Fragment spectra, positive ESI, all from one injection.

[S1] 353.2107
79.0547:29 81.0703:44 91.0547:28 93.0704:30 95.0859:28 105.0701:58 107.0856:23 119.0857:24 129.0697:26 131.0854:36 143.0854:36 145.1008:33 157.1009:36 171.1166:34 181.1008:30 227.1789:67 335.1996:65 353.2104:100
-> The ion is C23H29O3+. Class: Steroids and steroid derivatives. CE 27.5.
Peak assignments: 353.2104 precursor; 227.1789 C17H23+; 181.1008 C14H13+; 171.1166 C13H15+; 157.1009 C12H13+; 145.1008 C11H13+; 143.0854 C11H11+; 131.0854 C10H11+; 129.0697 C10H9+; 119.0857 C9H11+; 107.0856 C8H11+; 105.0701 C8H9+; 95.0859 C7H11+; 93.0704 C7H9+; 91.0547 C7H7+; 81.0703 C6H9+; 79.0547 C6H7+

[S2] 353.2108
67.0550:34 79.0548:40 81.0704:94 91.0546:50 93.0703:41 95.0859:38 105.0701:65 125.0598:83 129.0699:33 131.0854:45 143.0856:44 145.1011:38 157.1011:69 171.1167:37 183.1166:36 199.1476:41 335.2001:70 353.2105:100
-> The ion is C23H29O3+. Class: Steroids and steroid derivatives. CE 27.5.
Peak assignments: 353.2105 precursor; 335.2001 C23H27O2+ loss of H2O; 199.1476 C15H19+; 183.1166 C14H15+; 171.1167 C13H15+; 157.1011 C12H13+; 145.1011 C11H13+; 143.0856 C11H11+; 131.0854 C10H11+; 129.0699 C10H9+; 125.0598 C7H9O2+; 105.0701 C8H9+; 95.0859 C7H11+; 93.0703 C7H9+; 91.0546 C7H7+; 81.0704 C6H9+; 79.0548 C6H7+; 67.0550 C5H7+

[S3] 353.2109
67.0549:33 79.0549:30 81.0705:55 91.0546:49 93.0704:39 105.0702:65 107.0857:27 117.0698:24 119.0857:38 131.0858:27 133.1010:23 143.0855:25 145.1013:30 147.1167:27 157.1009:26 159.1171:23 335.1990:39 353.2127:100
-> The ion is C23H29O3+. Class: Steroids and steroid derivatives. CE 27.5.
Peak assignments: 353.2127 precursor; 159.1171 C12H15+; 157.1009 C12H13+; 147.1167 C11H15+; 145.1013 C11H13+; 143.0855 C11H11+; 133.1010 C10H13+; 131.0858 C10H11+; 119.0857 C9H11+; 117.0698 C9H9+; 107.0857 C8H11+; 105.0702 C8H9+; 93.0704 C7H9+; 91.0546 C7H7+; 81.0705 C6H9+; 79.0549 C6H7+; 67.0549 C5H7+

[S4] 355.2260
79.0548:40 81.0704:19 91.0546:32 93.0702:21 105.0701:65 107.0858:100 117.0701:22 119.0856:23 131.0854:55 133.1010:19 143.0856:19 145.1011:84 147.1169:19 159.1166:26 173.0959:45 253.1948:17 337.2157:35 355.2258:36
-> The ion is C23H31O3+. CE 27.5.
Peak assignments: 355.2258 precursor; 337.2157 C23H29O2+ loss of H2O; 253.1948 C19H25+; 173.0959 C12H13O+; 159.1166 C12H15+; 147.1169 C11H15+; 145.1011 C11H13+; 143.0856 C11H11+; 133.1010 C10H13+; 131.0854 C10H11+; 119.0856 C9H11+; 117.0701 C9H9+; 107.0858 C8H11+; 105.0701 C8H9+; 93.0702 C7H9+; 91.0546 C7H7+; 81.0704 C6H9+; 79.0548 C6H7+
Possible structures (probability): Prorenoate, CC12CCC(=O)C=C1C1CC1C1C2CCC2(C)C1CCC2(O)CCC(=O)O as [M+H-H2O]+ (46%); CC12CCC(=O)CC1CCC1C2CCC2(C)C(c3ccoc3)CC3OC312 as [M+H]+ (12%); CC1CC2=CC(=O)CCC2C2CCC3(C)C(C4CC4C34CCC(=O)O4)C12 as [M+H]+ (5%); not listed (37%)

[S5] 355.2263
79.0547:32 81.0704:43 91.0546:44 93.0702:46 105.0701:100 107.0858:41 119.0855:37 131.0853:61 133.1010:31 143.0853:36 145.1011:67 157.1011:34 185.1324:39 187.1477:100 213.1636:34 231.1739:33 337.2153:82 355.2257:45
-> The ion is C23H31O3+. CE 27.5.
Peak assignments: 355.2257 precursor; 231.1739 C16H23O+; 213.1636 C16H21+; 187.1477 C14H19+; 185.1324 C14H17+; 157.1011 C12H13+; 145.1011 C11H13+; 143.0853 C11H11+; 133.1010 C10H13+; 131.0853 C10H11+; 119.0855 C9H11+; 107.0858 C8H11+; 105.0701 C8H9+; 93.0702 C7H9+; 91.0546 C7H7+; 81.0704 C6H9+; 79.0547 C6H7+
Possible structures (probability): Gitoxigenin, CC12CCC(O)CC1CCC1C2CCC2(C)C(C3=CC(=O)OC3)C(O)CC12O as [M+H-2H2O]+ (30%); CC12C=CC(O)CC1CCC1C2CCC2(C)C(C3=CC(=O)OC3)CCC12O as [M+H-H2O]+ (in silico) (4%); Sarmentogenin, CC12CCC(O)CC1CCC1C2C(O)CC2(C)C(C3=CC(=O)OC3)CCC12O as [M+H-2H2O]+ (4%); not listed (62%)

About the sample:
Source given for the study: Crataegus pinnatifida
Acquired on: Q Exactive
Project: Reference metabolome of Crataegus pinnatifida, several tissues, redundant spectra removed
